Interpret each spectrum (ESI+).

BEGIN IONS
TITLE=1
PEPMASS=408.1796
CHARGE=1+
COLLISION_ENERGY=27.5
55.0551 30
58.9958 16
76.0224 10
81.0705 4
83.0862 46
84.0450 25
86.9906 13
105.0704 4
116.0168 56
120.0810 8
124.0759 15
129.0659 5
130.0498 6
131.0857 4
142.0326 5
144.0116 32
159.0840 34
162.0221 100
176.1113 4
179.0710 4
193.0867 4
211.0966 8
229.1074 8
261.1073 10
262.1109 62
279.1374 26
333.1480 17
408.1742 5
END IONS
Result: Ion C16H30N3O7S+, likely [M+H]+ of C16H29N3O7S; structure open. (p = 0.95).
Ranked candidates for C16H29N3O7S [M+H]+: CCCC(CCO)SCC(NC(=O)CCC(N)C(=O)O)C(=O)NCC(=O)O, p=0.30; not listed, p=0.70
Peak assignments: 333.1480 = C14H25N2O5S+; 279.1374 = C11H23N2O4S+; 262.1109 = C11H20NO4S+; 229.1074 = C11H17O5+; 211.0966 = C11H15O4+; 193.0867 = C11H13O3+; 162.0221 = C5H8NO3S+; 159.0840 = C8H15OS+; 144.0116 = C5H6NO2S+; 142.0326 = C6H8NOS+; 130.0498 = C5H8NO3+; 129.0659 = C5H9N2O2+; 124.0759 = C7H10NO+; 120.0810 = C8H10N+; 116.0168 = C4H6NOS+; 105.0704 = C8H9+; 86.9906 = C3H3OS+; 84.0450 = C4H6NO+; 83.0862 = C6H11+; 81.0705 = C6H9+; 76.0224 = C2H6NS+; 58.9958 = C2H3S+; 55.0551 = C4H7+

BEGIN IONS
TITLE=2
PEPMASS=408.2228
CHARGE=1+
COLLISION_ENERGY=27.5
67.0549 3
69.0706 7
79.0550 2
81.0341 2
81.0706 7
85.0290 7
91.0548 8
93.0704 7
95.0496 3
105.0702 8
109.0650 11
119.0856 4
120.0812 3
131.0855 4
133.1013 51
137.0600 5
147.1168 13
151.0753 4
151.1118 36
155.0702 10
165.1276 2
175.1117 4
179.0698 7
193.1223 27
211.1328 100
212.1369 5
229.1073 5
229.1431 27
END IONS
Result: Level 3: related to the [M+NH4]+ ion of a known compound, CC(=O)CCC1=C(C)C(OC2OC(CO)C(O)C(O)C2O)C(O)CC1(C)C, with +O -CH2 (+1.9793 Da). 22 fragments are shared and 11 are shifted. Likely C18H30O9, observed as [M+NH4]+. The scaffold is a hypothesis.
Peak assignments: 229.1431 = C12H21O4+; 211.1328 = C12H19O3+; 193.1223 = C12H17O2+; 175.1117 = C12H15O+; 165.1276 = C11H17O+; 151.1118 = C10H15O+; 151.0753 = C9H11O2+; 147.1168 = C11H15+; 137.0600 = C8H9O2+; 133.1013 = C10H13+; 131.0855 = C10H11+; 119.0856 = C9H11+; 109.0650 = C7H9O+; 105.0702 = C8H9+; 95.0496 = C6H7O+; 93.0704 = C7H9+; 91.0548 = C7H7+; 85.0290 = C4H5O2+; 81.0706 = C6H9+; 81.0341 = C5H5O+; 79.0550 = C6H7+; 69.0706 = C5H9+; 67.0549 = C5H7+

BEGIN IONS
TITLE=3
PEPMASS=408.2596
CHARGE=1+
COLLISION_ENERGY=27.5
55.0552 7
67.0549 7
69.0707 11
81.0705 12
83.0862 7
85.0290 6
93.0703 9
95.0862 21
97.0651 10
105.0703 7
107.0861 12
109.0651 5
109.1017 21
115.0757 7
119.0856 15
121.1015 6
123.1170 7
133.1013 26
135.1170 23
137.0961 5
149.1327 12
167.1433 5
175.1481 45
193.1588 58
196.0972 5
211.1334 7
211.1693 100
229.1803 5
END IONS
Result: Level 3: related to the [M+NH4]+ ion of a known compound, CC(=O)CCC1=C(C)C(OC2OC(CO)C(O)C(O)C2O)C(O)CC1(C)C, with +H2 (+2.0157 Da). 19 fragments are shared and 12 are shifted. Ion C19H38NO8+, neutral C19H34O8. Treat the relationship as a lead only.
Peak assignments: 229.1803 = C13H25O3+; 211.1693 = C13H23O2+; 193.1588 = C13H21O+; 175.1481 = C13H19+; 149.1327 = C11H17+; 137.0961 = C9H13O+; 135.1170 = C10H15+; 133.1013 = C10H13+; 123.1170 = C9H15+; 121.1015 = C9H13+; 119.0856 = C9H11+; 109.1017 = C8H13+; 109.0651 = C7H9O+; 107.0861 = C8H11+; 105.0703 = C8H9+; 97.0651 = C6H9O+; 95.0862 = C7H11+; 93.0703 = C7H9+; 85.0290 = C4H5O2+; 83.0862 = C6H11+; 81.0705 = C6H9+; 69.0707 = C5H9+; 67.0549 = C5H7+; 55.0552 = C4H7+

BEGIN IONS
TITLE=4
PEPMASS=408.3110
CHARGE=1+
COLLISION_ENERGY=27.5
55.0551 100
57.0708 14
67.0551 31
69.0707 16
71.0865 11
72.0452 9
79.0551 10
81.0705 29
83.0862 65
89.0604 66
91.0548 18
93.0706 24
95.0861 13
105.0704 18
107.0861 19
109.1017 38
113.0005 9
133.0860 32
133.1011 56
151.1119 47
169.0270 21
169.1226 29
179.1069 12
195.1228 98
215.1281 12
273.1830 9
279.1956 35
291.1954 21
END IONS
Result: Ion C24H42NO4+, likely [M+NH4]+ of C24H38O4; structure open. (p = 0.96).
Peak assignments: 291.1954 = C18H27O3+; 279.1956 = C17H27O3+; 215.1281 = C11H19O4+; 179.1069 = C11H15O2+; 169.1226 = C10H17O2+; 151.1119 = C10H15O+; 133.1011 = C10H13+; 109.1017 = C8H13+; 107.0861 = C8H11+; 105.0704 = C8H9+; 95.0861 = C7H11+; 93.0706 = C7H9+; 91.0548 = C7H7+; 83.0862 = C6H11+; 81.0705 = C6H9+; 79.0551 = C6H7+; 71.0865 = C5H11+; 69.0707 = C5H9+; 67.0551 = C5H7+; 57.0708 = C4H9+; 55.0551 = C4H7+

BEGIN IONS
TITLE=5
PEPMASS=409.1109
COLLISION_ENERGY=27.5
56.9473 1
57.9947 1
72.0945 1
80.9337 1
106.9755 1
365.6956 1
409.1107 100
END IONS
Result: No confident match or formula.

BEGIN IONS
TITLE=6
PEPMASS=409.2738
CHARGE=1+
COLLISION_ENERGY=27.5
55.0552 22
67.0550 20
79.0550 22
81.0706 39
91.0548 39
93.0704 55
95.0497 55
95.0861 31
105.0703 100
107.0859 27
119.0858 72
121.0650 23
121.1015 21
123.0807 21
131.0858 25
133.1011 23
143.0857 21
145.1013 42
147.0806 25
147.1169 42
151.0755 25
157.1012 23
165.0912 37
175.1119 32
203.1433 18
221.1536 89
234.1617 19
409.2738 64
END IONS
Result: Composition C27H37O3+; not identified further. (p = 0.99).
Peak assignments: 409.2738 = C27H37O3+ (precursor); 234.1617 = C15H22O2+•; 221.1536 = C14H21O2+; 203.1433 = C14H19O+; 175.1119 = C12H15O+; 165.0912 = C10H13O2+; 157.1012 = C12H13+; 151.0755 = C9H11O2+; 147.1169 = C11H15+; 147.0806 = C10H11O+; 145.1013 = C11H13+; 143.0857 = C11H11+; 133.1011 = C10H13+; 131.0858 = C10H11+; 123.0807 = C8H11O+; 121.1015 = C9H13+; 121.0650 = C8H9O+; 119.0858 = C9H11+; 107.0859 = C8H11+; 105.0703 = C8H9+; 95.0861 = C7H11+; 95.0497 = C6H7O+; 93.0704 = C7H9+; 91.0548 = C7H7+; 81.0706 = C6H9+; 79.0550 = C6H7+; 67.0550 = C5H7+; 55.0552 = C4H7+

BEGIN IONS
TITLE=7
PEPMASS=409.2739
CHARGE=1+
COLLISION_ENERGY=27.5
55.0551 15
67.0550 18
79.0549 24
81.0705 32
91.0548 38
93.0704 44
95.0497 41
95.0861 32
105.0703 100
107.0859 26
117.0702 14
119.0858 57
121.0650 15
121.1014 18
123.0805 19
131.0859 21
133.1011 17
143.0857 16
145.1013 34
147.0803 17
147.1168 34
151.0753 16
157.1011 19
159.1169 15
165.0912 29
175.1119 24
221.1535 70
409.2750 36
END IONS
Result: Composition C27H37O3+; not identified further. (p = 0.99).
Peak assignments: 409.2750 = C27H37O3+ (precursor); 221.1535 = C14H21O2+; 175.1119 = C12H15O+; 165.0912 = C10H13O2+; 159.1169 = C12H15+; 157.1011 = C12H13+; 151.0753 = C9H11O2+; 147.1168 = C11H15+; 147.0803 = C10H11O+; 145.1013 = C11H13+; 143.0857 = C11H11+; 133.1011 = C10H13+; 131.0859 = C10H11+; 123.0805 = C8H11O+; 121.1014 = C9H13+; 121.0650 = C8H9O+; 119.0858 = C9H11+; 117.0702 = C9H9+; 107.0859 = C8H11+; 105.0703 = C8H9+; 95.0861 = C7H11+; 95.0497 = C6H7O+; 93.0704 = C7H9+; 91.0548 = C7H7+; 81.0705 = C6H9+; 79.0549 = C6H7+; 67.0550 = C5H7+; 55.0551 = C4H7+

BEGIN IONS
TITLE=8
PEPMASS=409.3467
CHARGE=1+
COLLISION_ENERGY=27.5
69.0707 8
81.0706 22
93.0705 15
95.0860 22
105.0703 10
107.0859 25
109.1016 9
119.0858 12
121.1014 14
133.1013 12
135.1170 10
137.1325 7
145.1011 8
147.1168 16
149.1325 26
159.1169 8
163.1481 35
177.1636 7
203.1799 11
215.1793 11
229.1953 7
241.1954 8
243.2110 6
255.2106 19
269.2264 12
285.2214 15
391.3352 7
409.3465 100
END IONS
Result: Composition C29H45O+; not identified further. (p = 0.90).
Peak assignments: 409.3465 = C29H45O+ (precursor); 285.2214 = C20H29O+; 269.2264 = C20H29+; 255.2106 = C19H27+; 243.2110 = C18H27+; 241.1954 = C18H25+; 229.1953 = C17H25+; 215.1793 = C16H23+; 203.1799 = C15H23+; 177.1636 = C13H21+; 163.1481 = C12H19+; 159.1169 = C12H15+; 149.1325 = C11H17+; 147.1168 = C11H15+; 145.1011 = C11H13+; 137.1325 = C10H17+; 135.1170 = C10H15+; 133.1013 = C10H13+; 121.1014 = C9H13+; 119.0858 = C9H11+; 109.1016 = C8H13+; 107.0859 = C8H11+; 105.0703 = C8H9+; 95.0860 = C7H11+; 93.0705 = C7H9+; 81.0706 = C6H9+; 69.0707 = C5H9+

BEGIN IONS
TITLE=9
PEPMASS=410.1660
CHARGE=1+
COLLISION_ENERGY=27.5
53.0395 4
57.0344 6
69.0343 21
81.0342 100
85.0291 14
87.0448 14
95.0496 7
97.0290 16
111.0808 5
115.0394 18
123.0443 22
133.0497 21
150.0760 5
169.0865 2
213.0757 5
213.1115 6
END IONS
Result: Ion C16H28NO11+, likely [M+NH4]+ of C16H24O11; structure open. (p = 0.99).
Ranked candidates for C16H24O11 [M+NH4]+: OCC1(O)COC(OCC2OC(OCc3ccco3)C(O)C(O)C2O)C1O (in silico), p=0.06; OC1COC(OCC2OC(OCc3ccco3)C(O)C(O)C2O)C(O)C1O (in silico), p=0.03; OC1COC(OCC2OC(OCc3ccoc3)C(O)C(O)C2O)C(O)C1O (in silico), p=0.03; not listed, p=0.88
Peak assignments: 213.0757 = C10H13O5+; 150.0760 = C5H12NO4+; 133.0497 = C5H9O4+; 123.0443 = C7H7O2+; 115.0394 = C5H7O3+; 111.0808 = C7H11O+; 97.0290 = C5H5O2+; 95.0496 = C6H7O+; 87.0448 = C4H7O2+; 85.0291 = C4H5O2+; 81.0342 = C5H5O+; 69.0343 = C4H5O+; 57.0344 = C3H5O+; 53.0395 = C4H5+

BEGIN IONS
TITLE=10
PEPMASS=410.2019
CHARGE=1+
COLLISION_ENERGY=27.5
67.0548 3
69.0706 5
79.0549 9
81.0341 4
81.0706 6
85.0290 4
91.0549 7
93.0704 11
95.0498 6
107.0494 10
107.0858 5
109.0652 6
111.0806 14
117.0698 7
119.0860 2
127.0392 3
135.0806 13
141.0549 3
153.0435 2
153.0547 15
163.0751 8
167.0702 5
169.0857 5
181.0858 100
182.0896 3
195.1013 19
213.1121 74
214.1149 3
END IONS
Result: Ion C17H32NO10+, likely [M+NH4]+ of C17H28O10; structure open. Class: Prenol lipids. (p = 1.00).
Peak assignments: 213.1121 = C11H17O4+; 195.1013 = C11H15O3+; 181.0858 = C10H13O3+; 169.0857 = C9H13O3+; 167.0702 = C9H11O3+; 163.0751 = C10H11O2+; 153.0547 = C8H9O3+; 135.0806 = C9H11O+; 117.0698 = C9H9+; 111.0806 = C7H11O+; 109.0652 = C7H9O+; 107.0858 = C8H11+; 107.0494 = C7H7O+; 95.0498 = C6H7O+; 93.0704 = C7H9+; 91.0549 = C7H7+; 85.0290 = C4H5O2+; 81.0706 = C6H9+; 79.0549 = C6H7+; 69.0706 = C5H9+

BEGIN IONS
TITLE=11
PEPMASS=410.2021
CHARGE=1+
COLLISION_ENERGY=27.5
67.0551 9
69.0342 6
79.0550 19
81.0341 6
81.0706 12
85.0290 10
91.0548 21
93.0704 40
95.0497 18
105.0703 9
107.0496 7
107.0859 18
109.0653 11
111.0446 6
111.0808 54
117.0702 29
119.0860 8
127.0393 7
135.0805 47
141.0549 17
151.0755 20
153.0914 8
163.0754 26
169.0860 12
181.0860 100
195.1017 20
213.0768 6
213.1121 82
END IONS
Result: Ion C17H32NO10+, likely [M+NH4]+ of C17H28O10; structure open. (p = 0.99).
Peak assignments: 213.1121 = C11H17O4+; 213.0768 = C10H13O5+; 195.1017 = C11H15O3+; 181.0860 = C10H13O3+; 169.0860 = C9H13O3+; 163.0754 = C10H11O2+; 153.0914 = C9H13O2+; 151.0755 = C9H11O2+; 141.0549 = C7H9O3+; 135.0805 = C9H11O+; 127.0393 = C6H7O3+; 119.0860 = C9H11+; 117.0702 = C9H9+; 111.0808 = C7H11O+; 111.0446 = C6H7O2+; 109.0653 = C7H9O+; 107.0859 = C8H11+; 107.0496 = C7H7O+; 105.0703 = C8H9+; 95.0497 = C6H7O+; 93.0704 = C7H9+; 91.0548 = C7H7+; 85.0290 = C4H5O2+; 81.0706 = C6H9+; 81.0341 = C5H5O+; 79.0550 = C6H7+; 69.0342 = C4H5O+; 67.0551 = C5H7+

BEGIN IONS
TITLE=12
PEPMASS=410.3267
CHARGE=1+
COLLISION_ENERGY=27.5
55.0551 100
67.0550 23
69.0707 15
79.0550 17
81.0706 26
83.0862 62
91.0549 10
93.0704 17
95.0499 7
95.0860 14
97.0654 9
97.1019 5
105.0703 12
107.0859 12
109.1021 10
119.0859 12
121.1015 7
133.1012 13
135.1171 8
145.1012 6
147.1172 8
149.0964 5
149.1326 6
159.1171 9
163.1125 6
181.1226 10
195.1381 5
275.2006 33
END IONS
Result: Ion C24H44NO4+, likely [M+NH4]+ of C24H40O4; structure open. (p = 0.95).
Peak assignments: 195.1381 = C12H19O2+; 181.1226 = C11H17O2+; 163.1125 = C11H15O+; 159.1171 = C12H15+; 149.1326 = C11H17+; 149.0964 = C10H13O+; 147.1172 = C11H15+; 145.1012 = C11H13+; 135.1171 = C10H15+; 133.1012 = C10H13+; 121.1015 = C9H13+; 119.0859 = C9H11+; 109.1021 = C8H13+; 107.0859 = C8H11+; 105.0703 = C8H9+; 97.1019 = C7H13+; 97.0654 = C6H9O+; 95.0860 = C7H11+; 95.0499 = C6H7O+; 93.0704 = C7H9+; 91.0549 = C7H7+; 83.0862 = C6H11+; 81.0706 = C6H9+; 79.0550 = C6H7+; 69.0707 = C5H9+; 67.0550 = C5H7+; 55.0551 = C4H7+

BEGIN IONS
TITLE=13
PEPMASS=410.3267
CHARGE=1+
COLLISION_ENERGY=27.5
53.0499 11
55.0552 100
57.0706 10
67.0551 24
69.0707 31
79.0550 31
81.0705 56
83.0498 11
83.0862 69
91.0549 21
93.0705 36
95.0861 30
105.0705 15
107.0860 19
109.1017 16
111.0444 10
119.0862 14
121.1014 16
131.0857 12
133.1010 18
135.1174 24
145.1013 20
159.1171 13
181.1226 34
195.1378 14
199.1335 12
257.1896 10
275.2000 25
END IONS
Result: Ion C24H44NO4+, likely [M+NH4]+ of C24H40O4; structure open. (p = 0.94).
Peak assignments: 199.1335 = C11H19O3+; 195.1378 = C12H19O2+; 181.1226 = C11H17O2+; 159.1171 = C12H15+; 145.1013 = C11H13+; 135.1174 = C10H15+; 133.1010 = C10H13+; 131.0857 = C10H11+; 121.1014 = C9H13+; 119.0862 = C9H11+; 111.0444 = C6H7O2+; 109.1017 = C8H13+; 107.0860 = C8H11+; 105.0705 = C8H9+; 95.0861 = C7H11+; 93.0705 = C7H9+; 91.0549 = C7H7+; 83.0862 = C6H11+; 83.0498 = C5H7O+; 81.0705 = C6H9+; 79.0550 = C6H7+; 69.0707 = C5H9+; 67.0551 = C5H7+; 57.0706 = C4H9+; 55.0552 = C4H7+

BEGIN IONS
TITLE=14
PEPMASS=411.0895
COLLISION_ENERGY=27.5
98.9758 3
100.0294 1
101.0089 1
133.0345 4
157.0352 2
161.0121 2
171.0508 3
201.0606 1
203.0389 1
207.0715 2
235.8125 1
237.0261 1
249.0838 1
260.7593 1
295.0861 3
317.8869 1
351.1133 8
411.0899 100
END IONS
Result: Not annotated.

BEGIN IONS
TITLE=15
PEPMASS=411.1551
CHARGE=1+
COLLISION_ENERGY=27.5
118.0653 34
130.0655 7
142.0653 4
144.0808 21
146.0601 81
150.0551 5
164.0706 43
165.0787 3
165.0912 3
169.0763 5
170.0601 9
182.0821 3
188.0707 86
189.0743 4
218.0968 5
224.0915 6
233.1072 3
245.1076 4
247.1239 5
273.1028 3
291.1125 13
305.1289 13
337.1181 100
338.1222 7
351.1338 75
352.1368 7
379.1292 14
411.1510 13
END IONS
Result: Composition C22H23N2O6+; not identified further. (p = 0.99).
Peak assignments: 411.1510 = C22H23N2O6+ (precursor); 379.1292 = C21H19N2O5+; 351.1338 = C20H19N2O4+; 337.1181 = C19H17N2O4+; 305.1289 = C19H17N2O2+; 291.1125 = C18H15N2O2+; 247.1239 = C17H15N2+; 245.1076 = C17H13N2+; 224.0915 = C11H14NO4+; 218.0968 = C16H12N+; 188.0707 = C11H10NO2+; 170.0601 = C11H8NO+; 169.0763 = C11H9N2+; 164.0706 = C9H10NO2+; 150.0551 = C8H8NO2+; 146.0601 = C9H8NO+; 144.0808 = C10H10N+; 130.0655 = C9H8N+; 118.0653 = C8H8N+

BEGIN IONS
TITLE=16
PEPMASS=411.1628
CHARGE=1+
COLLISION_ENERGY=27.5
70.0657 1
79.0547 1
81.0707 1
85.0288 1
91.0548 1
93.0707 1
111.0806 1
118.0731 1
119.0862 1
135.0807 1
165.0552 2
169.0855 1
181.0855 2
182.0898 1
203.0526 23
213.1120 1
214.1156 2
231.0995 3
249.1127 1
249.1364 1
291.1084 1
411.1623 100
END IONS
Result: Ion C18H28NaO9+, likely [M+Na]+ of C18H28O9; structure open. (p = 0.93).
Ranked candidates for C18H28O9 [M+Na]+: beta-Glucopyranosyl-11-hydroxyjasmonic acid, CC(C=CCC1C(=O)CCC1CC(=O)O)OC1OC(CO)C(O)C(O)C1O, p=0.10; CC=CC(CC1C(=O)CCC1CC(=O)O)OC1OC(CO)C(O)C(O)C1O, p=0.08; not listed, p=0.82
Peak assignments: 411.1623 = C18H28NaO9+ (precursor); 231.0995 = C12H16NaO3+; 213.1120 = C11H17O4+; 203.0526 = C6H12NaO6+; 181.0855 = C10H13O3+; 165.0552 = C9H9O3+; 111.0806 = C7H11O+; 93.0707 = C7H9+

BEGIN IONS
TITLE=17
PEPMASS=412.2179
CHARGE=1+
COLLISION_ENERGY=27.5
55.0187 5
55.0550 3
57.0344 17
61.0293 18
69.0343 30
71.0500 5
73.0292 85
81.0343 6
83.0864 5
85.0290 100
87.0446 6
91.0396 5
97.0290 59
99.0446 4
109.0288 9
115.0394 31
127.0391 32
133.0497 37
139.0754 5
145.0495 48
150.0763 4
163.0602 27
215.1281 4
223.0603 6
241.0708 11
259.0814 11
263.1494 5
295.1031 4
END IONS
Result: Neutral formula C17H30O10 ([M+NH4]+); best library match 3-Hexenylvicianoside, SMILES OC1COC(OCC2OC(OCCC=CCC)C(O)C(O)C2O)C(O)C1O. Isomers are not excluded.
Peak assignments: 295.1031 = C11H19O9+; 263.1494 = C12H23O6+; 223.0603 = C11H11O5+; 215.1281 = C11H19O4+; 163.0602 = C6H11O5+; 150.0763 = C5H12NO4+; 145.0495 = C6H9O4+; 139.0754 = C8H11O2+; 133.0497 = C5H9O4+; 127.0391 = C6H7O3+; 115.0394 = C5H7O3+; 109.0288 = C6H5O2+; 99.0446 = C5H7O2+; 97.0290 = C5H5O2+; 91.0396 = C3H7O3+; 87.0446 = C4H7O2+; 85.0290 = C4H5O2+; 83.0864 = C6H11+; 81.0343 = C5H5O+; 73.0292 = C3H5O2+; 71.0500 = C4H7O+; 69.0343 = C4H5O+; 61.0293 = C2H5O2+; 57.0344 = C3H5O+; 55.0550 = C4H7+; 55.0187 = C3H3O+

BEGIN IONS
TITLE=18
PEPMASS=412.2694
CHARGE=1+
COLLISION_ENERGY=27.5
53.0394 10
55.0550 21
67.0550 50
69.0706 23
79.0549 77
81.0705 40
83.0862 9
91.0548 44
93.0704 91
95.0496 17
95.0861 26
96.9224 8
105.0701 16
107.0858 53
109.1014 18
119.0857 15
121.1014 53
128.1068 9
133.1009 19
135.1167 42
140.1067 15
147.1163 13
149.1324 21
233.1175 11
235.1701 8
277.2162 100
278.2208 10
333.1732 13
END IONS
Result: Composition C22H38NO6+; not identified further. (p = 0.95).
Peak assignments: 277.2162 = C18H29O2+; 235.1701 = C15H23O2+; 149.1324 = C11H17+; 147.1163 = C11H15+; 135.1167 = C10H15+; 133.1009 = C10H13+; 121.1014 = C9H13+; 119.0857 = C9H11+; 109.1014 = C8H13+; 107.0858 = C8H11+; 105.0701 = C8H9+; 95.0861 = C7H11+; 95.0496 = C6H7O+; 93.0704 = C7H9+; 91.0548 = C7H7+; 83.0862 = C6H11+; 81.0705 = C6H9+; 79.0549 = C6H7+; 69.0706 = C5H9+; 67.0550 = C5H7+; 55.0550 = C4H7+; 53.0394 = C4H5+

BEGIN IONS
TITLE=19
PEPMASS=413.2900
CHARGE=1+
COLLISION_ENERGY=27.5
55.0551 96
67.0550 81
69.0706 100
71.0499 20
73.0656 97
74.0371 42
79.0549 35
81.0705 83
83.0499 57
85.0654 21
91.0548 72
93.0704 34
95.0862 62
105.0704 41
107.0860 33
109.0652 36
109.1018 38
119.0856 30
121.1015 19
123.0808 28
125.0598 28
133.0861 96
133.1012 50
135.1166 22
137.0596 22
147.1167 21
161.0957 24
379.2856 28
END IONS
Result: Composition C23H41O6+; not identified further. (p = 0.99).
Peak assignments: 161.0957 = C11H13O+; 147.1167 = C11H15+; 137.0596 = C8H9O2+; 135.1166 = C10H15+; 133.1012 = C10H13+; 125.0598 = C7H9O2+; 123.0808 = C8H11O+; 121.1015 = C9H13+; 119.0856 = C9H11+; 109.1018 = C8H13+; 109.0652 = C7H9O+; 107.0860 = C8H11+; 105.0704 = C8H9+; 95.0862 = C7H11+; 93.0704 = C7H9+; 91.0548 = C7H7+; 85.0654 = C5H9O+; 83.0499 = C5H7O+; 81.0705 = C6H9+; 79.0549 = C6H7+; 73.0656 = C4H9O+; 71.0499 = C4H7O+; 69.0706 = C5H9+; 67.0550 = C5H7+; 55.0551 = C4H7+

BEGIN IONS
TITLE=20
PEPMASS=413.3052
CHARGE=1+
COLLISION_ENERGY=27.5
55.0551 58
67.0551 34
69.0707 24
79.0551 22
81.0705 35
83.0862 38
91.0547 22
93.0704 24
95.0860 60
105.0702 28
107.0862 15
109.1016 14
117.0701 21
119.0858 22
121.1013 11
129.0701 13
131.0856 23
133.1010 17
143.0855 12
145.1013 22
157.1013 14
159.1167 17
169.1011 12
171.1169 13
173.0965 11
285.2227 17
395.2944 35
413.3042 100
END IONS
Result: Composition C27H41O3+; not identified further. (p = 1.00).
Peak assignments: 413.3042 = C27H41O3+ (precursor); 395.2944 = C27H39O2+; 285.2227 = C20H29O+; 173.0965 = C12H13O+; 171.1169 = C13H15+; 169.1011 = C13H13+; 159.1167 = C12H15+; 157.1013 = C12H13+; 145.1013 = C11H13+; 143.0855 = C11H11+; 133.1010 = C10H13+; 131.0856 = C10H11+; 129.0701 = C10H9+; 121.1013 = C9H13+; 119.0858 = C9H11+; 117.0701 = C9H9+; 109.1016 = C8H13+; 107.0862 = C8H11+; 105.0702 = C8H9+; 95.0860 = C7H11+; 93.0704 = C7H9+; 91.0547 = C7H7+; 83.0862 = C6H11+; 81.0705 = C6H9+; 79.0551 = C6H7+; 69.0707 = C5H9+; 67.0551 = C5H7+; 55.0551 = C4H7+

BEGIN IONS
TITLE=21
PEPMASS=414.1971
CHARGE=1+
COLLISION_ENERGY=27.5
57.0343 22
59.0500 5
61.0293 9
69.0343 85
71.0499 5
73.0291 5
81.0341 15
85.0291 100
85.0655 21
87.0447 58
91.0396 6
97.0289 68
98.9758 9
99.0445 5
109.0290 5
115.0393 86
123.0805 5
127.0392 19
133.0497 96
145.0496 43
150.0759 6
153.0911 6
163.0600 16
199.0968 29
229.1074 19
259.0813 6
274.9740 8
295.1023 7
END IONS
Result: Ion C16H32NO11+, likely [M+NH4]+ of C16H28O11; structure open. (p = 0.99).
Peak assignments: 295.1023 = C11H19O9+; 199.0968 = C10H15O4+; 163.0600 = C6H11O5+; 153.0911 = C9H13O2+; 150.0759 = C5H12NO4+; 145.0496 = C6H9O4+; 133.0497 = C5H9O4+; 127.0392 = C6H7O3+; 123.0805 = C8H11O+; 115.0393 = C5H7O3+; 109.0290 = C6H5O2+; 99.0445 = C5H7O2+; 97.0289 = C5H5O2+; 91.0396 = C3H7O3+; 87.0447 = C4H7O2+; 85.0655 = C5H9O+; 85.0291 = C4H5O2+; 81.0341 = C5H5O+; 73.0291 = C3H5O2+; 71.0499 = C4H7O+; 69.0343 = C4H5O+; 61.0293 = C2H5O2+; 59.0500 = C3H7O+; 57.0343 = C3H5O+

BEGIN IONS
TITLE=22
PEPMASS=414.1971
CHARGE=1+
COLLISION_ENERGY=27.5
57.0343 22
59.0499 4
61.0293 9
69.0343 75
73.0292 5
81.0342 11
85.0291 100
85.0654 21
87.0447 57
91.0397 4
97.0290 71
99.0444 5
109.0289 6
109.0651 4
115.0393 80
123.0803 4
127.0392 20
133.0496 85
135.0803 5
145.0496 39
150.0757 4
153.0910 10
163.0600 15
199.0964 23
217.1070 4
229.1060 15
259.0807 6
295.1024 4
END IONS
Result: Ion C16H32NO11+, likely [M+NH4]+ of C16H28O11; structure open. (p = 0.99).
Peak assignments: 295.1024 = C11H19O9+; 217.1070 = C10H17O5+; 199.0964 = C10H15O4+; 163.0600 = C6H11O5+; 153.0910 = C9H13O2+; 145.0496 = C6H9O4+; 135.0803 = C9H11O+; 133.0496 = C5H9O4+; 127.0392 = C6H7O3+; 123.0803 = C8H11O+; 115.0393 = C5H7O3+; 109.0651 = C7H9O+; 109.0289 = C6H5O2+; 99.0444 = C5H7O2+; 97.0290 = C5H5O2+; 91.0397 = C3H7O3+; 87.0447 = C4H7O2+; 85.0654 = C5H9O+; 85.0291 = C4H5O2+; 81.0342 = C5H5O+; 73.0292 = C3H5O2+; 69.0343 = C4H5O+; 61.0293 = C2H5O2+; 57.0343 = C3H5O+
